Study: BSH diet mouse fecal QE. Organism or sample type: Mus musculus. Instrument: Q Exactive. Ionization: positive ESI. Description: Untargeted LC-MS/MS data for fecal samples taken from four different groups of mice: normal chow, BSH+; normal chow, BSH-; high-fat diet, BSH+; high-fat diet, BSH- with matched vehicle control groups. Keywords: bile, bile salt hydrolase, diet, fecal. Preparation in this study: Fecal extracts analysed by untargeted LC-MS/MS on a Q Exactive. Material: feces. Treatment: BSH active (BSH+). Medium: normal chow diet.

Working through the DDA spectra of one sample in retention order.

Scan(spectrum_id="F1", precursor=355.1884, charge="1+", rt_s=233, moz=np.array([121.101, 159.118, 276.231, 312.254, 312.665, 337.178, 355.189]), RelativeIntensity=np.array([23, 30, 22, 64, 25, 999, 483]), annotation=["", "", "", "", "", "C20H26NaO3+ loss of H2O", "precursor"])
Interpretation: Likely formula C20H28O4 ([M+Na]+, ion C20H28NaO4+).

Scan(spectrum_id="F2", precursor=313.1803, charge="1+", rt_s=237, moz=np.array([95.085, 131.085, 145.065, 157.101, 159.081, 185.096, 197.096, 197.133, 211.112, 252.151, 267.175, 313.180]), RelativeIntensity=np.array([18, 13, 33, 51, 598, 214, 24, 13, 27, 35, 83, 999]), annotation=["", "", "C10H9O+", "C12H13+", "C11H11O+", "C13H13O+", "C14H13O+", "", "C15H15O+", "", "C19H23O+ loss of CH2O2", "precursor"])
Interpretation: Ion formula C20H25O3+; adduct and structure open. Likely class: Prenol lipids.

Scan(spectrum_id="F3", precursor=277.1805, charge="1+", rt_s=242, moz=np.array([79.055, 81.070, 93.070, 95.086, 97.065, 107.086, 109.065, 109.101, 111.080, 121.065, 121.101, 123.081, 131.086, 135.117, 139.112, 145.102, 147.117, 149.096, 157.102, 161.133, 167.107, 171.117, 173.133, 203.143, 213.164, 231.175, 259.170, 277.180]), RelativeIntensity=np.array([22, 34, 40, 45, 78, 27, 173, 45, 40, 27, 197, 340, 43, 37, 80, 21, 31, 50, 48, 35, 45, 27, 74, 42, 224, 536, 34, 999]), annotation=["C6H7+", "C6H9+", "C7H9+", "C7H11+", "C6H9O+", "C8H11+", "C7H9O+", "C8H13+", "C7H11O+", "C8H9O+", "C9H13+", "C8H11O+", "C10H11+", "C10H15+", "C9H15O+", "", "C11H15+", "C10H13O+", "C12H13+", "C12H17+", "C10H15O2+", "C13H15+", "C13H17+", "C14H19O+ loss of C3H6O2", "C16H21+ loss of CH2O2 + H2O", "C16H23O+ loss of CH2O2", "C17H23O2+ loss of H2O", "precursor"])
Interpretation: Ion formula C17H25O3+; adduct and structure open.
Candidates for C17H24O3 [M+H]+, with the chance of each: 13-Keto-8(14)-Podocarpen-18-oic acid, CC1(C(=O)O)CCCC2(C)C3CCC(=O)C=C3CCC12, p=44%; something else, p=56%

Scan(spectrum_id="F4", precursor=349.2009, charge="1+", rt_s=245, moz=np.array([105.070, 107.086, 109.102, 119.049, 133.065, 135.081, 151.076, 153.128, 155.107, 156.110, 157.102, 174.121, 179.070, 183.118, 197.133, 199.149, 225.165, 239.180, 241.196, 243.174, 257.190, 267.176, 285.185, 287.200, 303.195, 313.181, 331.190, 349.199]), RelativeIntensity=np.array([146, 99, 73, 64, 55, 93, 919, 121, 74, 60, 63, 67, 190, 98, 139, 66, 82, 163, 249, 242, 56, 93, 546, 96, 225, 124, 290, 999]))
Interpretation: Unknown.

Scan(spectrum_id="F5", precursor=786.5014, charge="1+", rt_s=247, moz=np.array([85.029, 95.086, 97.029, 109.102, 115.039, 127.039, 133.050, 133.102, 135.117, 145.050, 147.118, 149.133, 159.118, 161.133, 175.149, 177.164, 189.164, 201.164, 203.181, 205.160, 207.175, 215.180, 219.176, 381.317, 409.346, 421.347, 439.358, 457.368]), RelativeIntensity=np.array([406, 194, 340, 113, 186, 135, 155, 106, 123, 185, 122, 159, 116, 126, 196, 198, 290, 221, 125, 117, 220, 179, 112, 119, 161, 503, 999, 594]), annotation=["C4H5O2+", "C7H11+", "C5H5O2+", "C8H13+", "C5H7O3+", "C6H7O3+", "C5H9O4+", "C10H13+", "C10H15+", "C6H9O4+", "C11H15+", "C11H17+", "C12H15+", "C12H17+", "C13H19+", "C13H21+", "C14H21+", "C15H21+", "C15H23+", "C14H21O+", "C14H23O+", "C16H23+", "", "C27H41O+", "C29H45O+", "C30H45O+", "C30H47O2+", "C30H49O3+"])
Interpretation: Likely formula C41H68O13 ([M+NH4]+, ion C41H72NO13+). Likely class: Prenol lipids.

Scan(spectrum_id="F6", precursor=437.3013, charge="1+", rt_s=251, moz=np.array([83.086, 84.081, 97.101, 99.081, 107.086, 125.096, 130.087, 134.096, 138.128, 189.112, 192.138, 204.175, 210.150, 221.201, 222.185, 258.185, 267.207, 275.212, 276.196, 321.217, 339.229, 374.267, 401.280, 419.290, 437.301]), RelativeIntensity=np.array([41, 58, 126, 27, 38, 120, 49, 22, 74, 42, 24, 999, 26, 39, 46, 78, 844, 71, 642, 129, 360, 75, 39, 116, 664]), annotation=["C6H11+", "C5H10N+", "C7H13+", "", "", "C8H13O+", "C6H12NO2+", "", "C9H16N+", "C9H17O4+", "", "C14H22N+", "", "", "C14H24NO+", "C17H24NO+", "C15H27N2O2+", "C17H27N2O+", "C17H26NO2+", "C18H29N2O3+", "C18H31N2O4+ loss of C6H10O", "", "", "C24H39N2O4+ loss of H2O", "precursor"])
Interpretation: Ion formula probably C24H41N2O5+.

Scan(spectrum_id="F7", precursor=423.2748, charge="1+", rt_s=259, moz=np.array([81.070, 93.070, 95.086, 105.070, 107.086, 109.102, 119.086, 121.101, 131.086, 133.101, 135.117, 145.101, 147.117, 159.117, 163.112, 185.133, 199.149, 227.180, 305.228, 323.236, 333.222, 341.248, 351.233, 359.257, 369.244, 387.252, 405.264, 423.274]), RelativeIntensity=np.array([67, 189, 140, 96, 76, 57, 73, 84, 61, 53, 77, 88, 80, 109, 54, 50, 61, 46, 47, 129, 84, 251, 169, 44, 96, 65, 999, 79]), annotation=["C6H9+", "C7H9+", "C7H11+", "C8H9+", "C8H11+", "C8H13+", "C9H11+", "C9H13+", "C10H11+", "C10H13+", "C10H15+", "C11H13+", "C11H15+", "C12H15+", "C11H15O+", "C14H17+", "C15H19+", "C17H23+", "C23H29+", "C23H31O+", "C24H29O+ loss of H10O5", "C23H33O2+ loss of CH6O4", "C24H31O2+ loss of H8O4", "", "C24H33O3+ loss of 3 H2O", "C24H35O4+ loss of 2 H2O", "C24H37O5+ loss of H2O", "precursor"])
Interpretation: Likely formula C24H38O6 ([M+H]+, ion C24H39O6+).

Scan(spectrum_id="F8", precursor=279.2324, charge="1+", rt_s=261, moz=np.array([79.054, 80.948, 81.070, 83.086, 93.070, 95.086, 97.101, 107.086, 109.101, 121.101, 123.081, 123.117, 131.086, 135.117, 137.133, 147.116, 149.024, 149.133, 151.149, 161.132, 173.133, 177.127, 195.138, 201.046, 219.057, 243.212, 261.222, 279.232]), RelativeIntensity=np.array([77, 109, 939, 120, 130, 999, 65, 117, 387, 185, 65, 220, 75, 150, 138, 52, 107, 118, 66, 77, 93, 64, 64, 65, 112, 90, 80, 344]), annotation=["C6H7+", "", "C6H9+", "C6H11+", "C7H9+", "C7H11+", "C7H13+", "C8H11+", "C8H13+", "C9H13+", "C8H11O+", "C9H15+", "C10H11+", "C10H15+", "C10H17+", "C11H15+", "", "C11H17+", "C11H19+", "C12H17+", "", "C12H17O+", "C12H19O2+ loss of C6H12", "", "", "", "C18H29O+ loss of H2O", "precursor"])
Interpretation: Tentative: FA 18:3 (C18H30O2, [M+H]+). The chain is known only by its carbons and double bonds. Compound class: fatty acid.

Scan(spectrum_id="F9", precursor=199.1693, charge="1+", rt_s=268, moz=np.array([75.044, 79.055, 81.070, 83.086, 85.065, 87.080, 93.070, 95.086, 97.008, 106.992, 107.085, 107.858, 109.101, 111.080, 121.101, 123.117, 125.003, 125.096, 135.117, 137.132, 158.003, 158.154, 163.148, 181.159, 190.986, 193.894, 193.951, 199.167]), RelativeIntensity=np.array([458, 26, 355, 81, 388, 31, 136, 111, 27, 179, 228, 29, 999, 35, 140, 654, 143, 56, 72, 34, 155, 42, 219, 408, 26, 25, 26, 38]), annotation=["C3H7O2+", "", "C6H9+", "C6H11+", "C5H9O+", "", "C7H9+", "C7H11+", "", "", "C8H11+ loss of C4H12O2", "", "C8H13+ loss of C4H10O2", "", "C9H13+ loss of C3H10O2", "C9H15+ loss of C3H8O2", "", "C8H13O+ loss of C4H10O", "C10H15+ loss of C2H8O2", "", "", "", "C12H19+ loss of 2 H2O", "C12H21O+ loss of H2O", "", "", "", ""])
Interpretation: Likely formula C12H22O2 ([M+H]+, ion C12H23O2+).

Scan(spectrum_id="F10", precursor=347.2797, charge="1+", rt_s=270, moz=np.array([79.054, 81.070, 83.086, 85.065, 93.070, 95.086, 97.101, 105.070, 107.086, 109.101, 119.086, 121.101, 123.117, 131.085, 133.102, 135.117, 137.133, 145.101, 147.117, 149.132, 161.133, 165.128, 173.133, 187.149, 243.211, 261.222, 279.232, 297.242]), RelativeIntensity=np.array([86, 523, 86, 45, 136, 506, 86, 58, 117, 344, 64, 192, 185, 54, 75, 179, 110, 56, 99, 73, 116, 51, 69, 67, 152, 365, 999, 113]), annotation=["C6H7+", "C6H9+", "C6H11+", "C5H9O+", "C7H9+", "C7H11+", "C7H13+", "C8H9+", "C8H11+", "C8H13+", "C9H11+", "C9H13+", "C9H15+", "C10H11+", "C10H13+", "C10H15+", "C10H17+", "C11H13+", "C11H15+", "C11H17+", "C12H17+", "C11H17O+", "C13H17+", "C14H19+", "C18H27+", "C18H29O+ loss of CH10O4", "C18H31O2+ loss of CH8O3", "C18H33O3+ loss of CH6O2"])
Interpretation: Likely formula C19H38O5 ([M+H]+, ion C19H39O5+). Likely class: Fatty Acyls.
Candidates for C19H38O5 [M+H]+, with the chance of each: methyl 9,10,18-trihydroxyoctadecanoate, COC(=O)CCCCCCCC(O)C(O)CCCCCCCCO, p=4%; 9,18-dihydroxy-10-methoxyoctadecanoic acid, COC(CCCCCCCCO)C(O)CCCCCCCC(=O)O, p=4%; 10,18-dihydroxy-9-methoxyoctadecanoic acid, COC(CCCCCCCC(=O)O)C(O)CCCCCCCCO, p=4%; something else, p=88%

Scan(spectrum_id="F11", precursor=260.1860, charge="1+", rt_s=273, moz=np.array([81.070, 91.054, 105.070, 119.086, 121.101, 123.117, 147.117, 157.101, 165.128, 175.112, 193.122, 211.133, 229.144, 243.159]), RelativeIntensity=np.array([46, 21, 39, 36, 25, 40, 351, 43, 171, 76, 74, 139, 999, 110]), annotation=["C6H9+", "", "", "", "", "", "C11H15+", "C12H13+", "C11H17O+ loss of C2H9NO3", "C12H15O+ loss of CH11NO3", "C12H17O2+ loss of CH9NO2", "C12H19O3+ loss of CH7NO", "C12H21O4+ loss of CH5N", "C13H23O4+ loss of NH3"])
Interpretation: Ion formula C13H26NO4+; adduct and structure open.

Scan(spectrum_id="F12", precursor=469.2954, charge="1+", rt_s=283, moz=np.array([95.086, 107.085, 109.101, 119.086, 121.101, 133.101, 135.081, 135.117, 145.102, 147.117, 159.117, 161.133, 171.117, 173.133, 175.149, 177.128, 185.133, 187.149, 205.159, 231.138, 339.233, 377.284, 379.298, 385.238, 405.280, 423.291, 451.285, 469.295]), RelativeIntensity=np.array([222, 167, 167, 195, 419, 169, 999, 214, 176, 175, 257, 380, 176, 593, 126, 172, 134, 232, 436, 120, 170, 678, 397, 216, 156, 251, 121, 785]), annotation=["C7H11+", "C8H11+", "C8H13+", "C9H11+", "C9H13+", "C10H13+", "C9H11O+", "C10H15+", "C11H13+", "C11H15+", "C12H15+", "C12H17+", "C13H15+", "C13H17+", "C13H19+", "C12H17O+", "C14H17+", "C14H19+", "C14H21O+", "C15H19O2+", "C23H31O2+", "C27H37O+ loss of C2H4O4", "", "C24H33O4+ loss of C5H8O", "C28H37O2+ loss of CH2O2 + H2O", "C28H39O3+ loss of CH2O2", "C29H39O4+ loss of H2O", "precursor"])
Interpretation: Ion formula C29H41O5+; adduct and structure open.

Scan(spectrum_id="F13", precursor=261.2217, charge="1+", rt_s=293, moz=np.array([79.054, 81.070, 83.086, 85.065, 91.054, 93.070, 95.086, 105.070, 107.086, 109.101, 117.070, 119.086, 121.101, 123.080, 131.085, 133.101, 135.117, 145.101, 147.117, 149.132, 159.117, 161.132, 163.148, 173.132, 175.148, 187.148, 243.211, 261.222]), RelativeIntensity=np.array([91, 174, 50, 54, 104, 173, 115, 62, 118, 83, 22, 96, 345, 25, 80, 150, 202, 155, 163, 74, 73, 170, 57, 64, 70, 39, 350, 999]), annotation=["C6H7+", "C6H9+", "C6H11+", "C5H9O+", "C7H7+", "C7H9+", "C7H11+", "C8H9+", "C8H11+", "C8H13+", "C9H9+", "C9H11+", "C9H13+", "C8H11O+", "C10H11+", "C10H13+", "C10H15+", "C11H13+", "C11H15+", "C11H17+", "C12H15+", "C12H17+", "C12H19+ loss of C6H10O", "C13H17+ loss of C5H12O", "C13H19+ loss of C5H10O", "C14H19+ loss of C4H10O", "C18H27+ loss of H2O", "precursor"])
Interpretation: Ion formula C18H29O+; adduct and structure open. Likely class: Fatty Acyls.

Scan(spectrum_id="F14", precursor=356.2797, charge="1+", rt_s=293, moz=np.array([79.054, 81.070, 83.086, 90.977, 93.070, 95.086, 107.086, 109.101, 121.101, 123.117, 133.101, 135.117, 137.096, 137.133, 145.101, 147.117, 149.132, 154.123, 158.154, 159.117, 161.133, 165.128, 172.133, 261.220, 279.233, 296.258, 314.269, 356.280]), RelativeIntensity=np.array([14, 111, 20, 14, 17, 104, 18, 69, 43, 29, 21, 34, 14, 13, 14, 22, 14, 28, 34, 13, 23, 14, 24, 26, 29, 66, 125, 999]), annotation=["C6H7+", "C6H9+", "C6H11+", "", "C7H9+", "C7H11+", "C8H11+", "C8H13+", "C9H13+", "C9H15+", "C10H13+", "C10H15+", "C9H13O+", "C10H17+", "C11H13+", "C11H15+", "C11H17+", "C9H16NO+", "C9H20NO+", "C12H15+", "C12H17+", "C11H17O+", "C9H18NO2+", "", "C18H31O2+ loss of C2H7NO2", "C18H34NO2+ loss of C2H4O2", "C18H36NO3+ loss of C2H2O", "precursor"])
Interpretation: Ion formula C20H38NO4+; adduct and structure open.

Scan(spectrum_id="F15", precursor=332.2795, charge="1+", rt_s=293, moz=np.array([79.054, 81.070, 83.086, 93.070, 95.086, 97.101, 105.070, 107.086, 109.101, 119.086, 121.101, 123.117, 131.086, 133.101, 135.117, 137.133, 145.101, 147.117, 149.133, 155.107, 161.133, 165.127, 173.117, 179.143, 243.211, 261.221, 279.232, 297.242]), RelativeIntensity=np.array([93, 999, 139, 162, 984, 157, 97, 178, 715, 137, 284, 466, 102, 153, 235, 146, 104, 213, 102, 202, 215, 117, 259, 105, 199, 414, 899, 187]), annotation=["C6H7+", "C6H9+", "C6H11+", "C7H9+", "C7H11+", "C7H13+", "C8H9+", "C8H11+", "C8H13+", "C9H11+", "C9H13+", "C9H15+", "C10H11+", "C10H13+", "C10H15+", "C10H17+", "C11H13+", "C11H15+", "C11H17+", "C9H15O2+", "C12H17+", "C11H17O+", "C9H17O3+", "C12H19O+", "C18H27+ loss of H11NO4", "C18H29O+ loss of H9NO3", "C18H31O2+ loss of 2 H2O + NH3", "C18H33O3+ loss of H2O + NH3"])
Interpretation: Likely formula C18H34O4 ([M+NH4]+, ion C18H38NO4+).

Scan(spectrum_id="F16", precursor=243.2107, charge="1+", rt_s=294, moz=np.array([79.114, 81.070, 87.026, 91.054, 95.085, 105.070, 109.102, 131.085, 133.101, 135.116, 142.159, 145.102, 147.117, 149.133, 159.116, 161.133, 173.133, 187.150, 200.095, 201.164, 211.181, 215.160, 243.210]), RelativeIntensity=np.array([50, 70, 59, 100, 122, 64, 117, 100, 74, 67, 111, 55, 251, 81, 57, 191, 85, 68, 62, 63, 157, 63, 999]), annotation=["", "C6H9+", "", "C7H7+", "C7H11+", "C8H9+", "C8H13+", "C10H11+", "C10H13+", "C10H15+", "", "C11H13+ loss of C7H14", "C11H15+ loss of C7H12", "C11H17+ loss of C7H10", "C12H15+ loss of C6H12", "C12H17+ loss of C6H10", "C13H17+ loss of C5H10", "", "", "C15H21+ loss of C3H6", "", "", "precursor"])
Interpretation: Ion formula C18H27+; adduct and structure open.
Candidates, with the chance of each: CC12CC=C3C4CCCCC4=CCC3C1CCC2 as [M+H]+, p=25%; CC12CCC3C4CCCC=C4CCC3C1CCC2O as [M+H-H2O]+, p=3%; something else, p=72%

Scan(spectrum_id="F17", precursor=408.3111, charge="1+", rt_s=331, moz=np.array([75.027, 90.977, 95.086, 107.086, 121.101, 133.102, 135.117, 145.102, 147.117, 159.117, 161.133, 199.149, 211.149, 213.164, 223.149, 227.143, 227.179, 229.159, 241.196, 243.211, 267.211, 285.222, 313.216, 319.243, 337.253, 355.264, 373.274, 408.312]), RelativeIntensity=np.array([24, 21, 22, 27, 26, 34, 25, 20, 35, 37, 29, 30, 25, 68, 22, 20, 39, 24, 24, 108, 27, 33, 24, 107, 484, 999, 334, 89]), annotation=["", "", "", "", "", "", "", "", "", "", "", "", "", "C16H21+", "", "", "", "", "", "C18H27+", "", "", "", "C24H31+ loss of H11NO4", "C24H33O+ loss of H9NO3", "C24H35O2+ loss of 2 H2O + NH3", "C24H37O3+ loss of H2O + NH3", "precursor"])
Interpretation: Ion formula C24H42NO4+; adduct and structure open. Likely class: Steroids and steroid derivatives.

Scan(spectrum_id="F18", precursor=417.2968, charge="1+", rt_s=334, moz=np.array([81.070, 83.086, 88.040, 97.065, 97.101, 106.050, 111.117, 116.035, 145.061, 163.071, 187.072, 219.211, 237.222, 237.243, 266.248, 284.259, 312.253, 381.275, 399.285]), RelativeIntensity=np.array([20, 42, 42, 20, 61, 473, 25, 134, 999, 78, 65, 34, 264, 26, 115, 108, 320, 136, 263]), annotation=["", "C6H11+", "C3H6NO2+", "", "C7H13+", "C3H8NO3+", "", "C4H6NO3+", "C5H9N2O3+", "C5H11N2O4+", "C7H11N2O4+", "", "C16H29O+", "", "C17H32NO+", "C17H34NO2+", "C18H34NO3+", "C21H37N2O4+ loss of 2 H2O", "C21H39N2O5+ loss of H2O"])
Interpretation: Likely formula C21H40N2O6 ([M+H]+, ion C21H41N2O6+). Likely class: Carboxylic acids and derivatives.
Candidates for C21H40N2O6 [M+H]+, with the chance of each: CCCCCCCCCCCCCC(O)CC(=O)NCC(=O)NC(CO)C(=O)O (in silico), p=15%; CC(C)CCCCCCCCCCC(O)CC(=O)NCC(=O)NC(CO)C(=O)O (in silico), p=6%; something else, p=79%

Scan(spectrum_id="F19", precursor=599.3705, charge="1+", rt_s=340, moz=np.array([146.060, 174.055, 192.066, 199.148, 319.243, 355.264]), RelativeIntensity=np.array([684, 373, 999, 23, 23, 394]), annotation=["C9H8NO+", "C10H8NO2+", "C10H10NO3+", "", "", "C24H35O2+"])
Interpretation: Likely formula C34H47NO7 ([M+NH4]+, ion C34H51N2O7+). Likely class: Steroids and steroid derivatives.
Candidates for C34H47NO7 [M+NH4]+, with the chance of each: CC(CCC(=O)O)C1CCC2C3C(O)CC4CC(OC(=O)CC5C(=O)Nc6ccccc65)CCC4(C)C3CC(O)C12C (in silico), p=15%; something else, p=85%

Scan(spectrum_id="F20", precursor=461.3635, charge="1+", rt_s=351, moz=np.array([81.070, 95.086, 107.086, 109.101, 119.085, 121.101, 133.101, 135.117, 145.101, 147.117, 149.133, 159.117, 161.133, 163.148, 173.133, 175.148, 177.164, 187.148, 189.164, 193.159, 201.164, 213.163, 217.159, 231.175, 367.300, 407.331, 425.343, 443.352]), RelativeIntensity=np.array([212, 438, 268, 309, 430, 305, 456, 213, 226, 292, 316, 467, 369, 213, 479, 587, 999, 320, 684, 309, 277, 276, 206, 399, 745, 685, 387, 499]), annotation=["C6H9+", "C7H11+", "C8H11+", "C8H13+", "C9H11+", "C9H13+", "C10H13+", "C10H15+", "C11H13+", "C11H15+", "C11H17+", "C12H15+", "C12H17+", "C12H19+", "C13H17+", "C13H19+", "C13H21+", "C14H19+", "C14H21+", "C13H21O+", "C15H21+", "C16H21+", "C15H21O+", "C16H23O+", "C26H39O+ loss of C3H10O3", "C29H43O+ loss of 3 H2O", "C29H45O2+ loss of 2 H2O", "C29H47O3+ loss of H2O"])
Interpretation: Likely formula C29H48O4 ([M+H]+, ion C29H49O4+).

Scan(spectrum_id="F21", precursor=443.3525, charge="1+", rt_s=352, moz=np.array([81.070, 95.086, 97.065, 107.085, 109.101, 119.086, 121.101, 127.075, 133.101, 135.117, 147.117, 149.133, 159.117, 161.133, 173.133, 175.148, 177.164, 187.148, 189.164, 199.148, 201.164, 203.180, 213.164, 217.159, 231.175, 407.331, 425.342, 443.353]), RelativeIntensity=np.array([195, 360, 280, 270, 237, 313, 296, 173, 382, 163, 205, 195, 198, 192, 187, 255, 999, 192, 442, 163, 160, 221, 157, 173, 218, 304, 448, 893]), annotation=["C6H9+", "C7H11+", "", "C8H11+", "C8H13+", "C9H11+", "C9H13+", "", "C10H13+", "C10H15+", "C11H15+", "C11H17+", "C12H15+", "C12H17+", "C13H17+", "C13H19+", "C13H21+", "C14H19+", "C14H21+", "C15H19+", "C15H21+", "C15H23+", "C16H21+", "C15H21O+", "C16H23O+", "C29H43O+ loss of 2 H2O", "C29H45O2+ loss of H2O", "precursor"])
Interpretation: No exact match. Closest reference: a known compound, C=C(C)C1CCC2(C(=O)O)CCC3(C)C(CCC4C5(C)CCC(=O)C(C)(C)C5C(O)CC43C)C12 ([M+H]+ 471.3469), shifted by -27.9949 (-CO). Likely C29H46O3, observed as [M+H]+. The scaffold is a hypothesis. May be an in-source fragment of F20.

Scan(spectrum_id="F22", precursor=311.2584, charge="1+", rt_s=362, moz=np.array([79.055, 81.070, 83.086, 85.065, 93.070, 95.086, 97.101, 105.070, 107.086, 109.101, 119.086, 121.101, 123.117, 131.086, 133.101, 135.117, 137.133, 147.117, 149.133, 161.133, 163.148, 165.128, 173.132, 179.143, 243.212, 261.222, 279.232, 311.259]), RelativeIntensity=np.array([157, 933, 169, 102, 207, 999, 144, 88, 193, 571, 113, 355, 287, 105, 154, 229, 115, 205, 132, 155, 84, 107, 96, 128, 115, 283, 288, 103]), annotation=["C6H7+", "C6H9+", "C6H11+", "C5H9O+", "C7H9+", "C7H11+", "C7H13+", "C8H9+", "C8H11+", "C8H13+", "C9H11+", "C9H13+", "C9H15+", "C10H11+", "C10H13+", "C10H15+", "C10H17+", "C11H15+", "C11H17+", "C12H17+", "C12H19+", "C11H17O+", "", "C12H19O+", "C18H27+ loss of CH8O3", "C18H29O+ loss of CH6O2", "C18H31O2+ loss of CH4O", "precursor"])
Interpretation: Ion formula C19H35O3+; adduct and structure open.
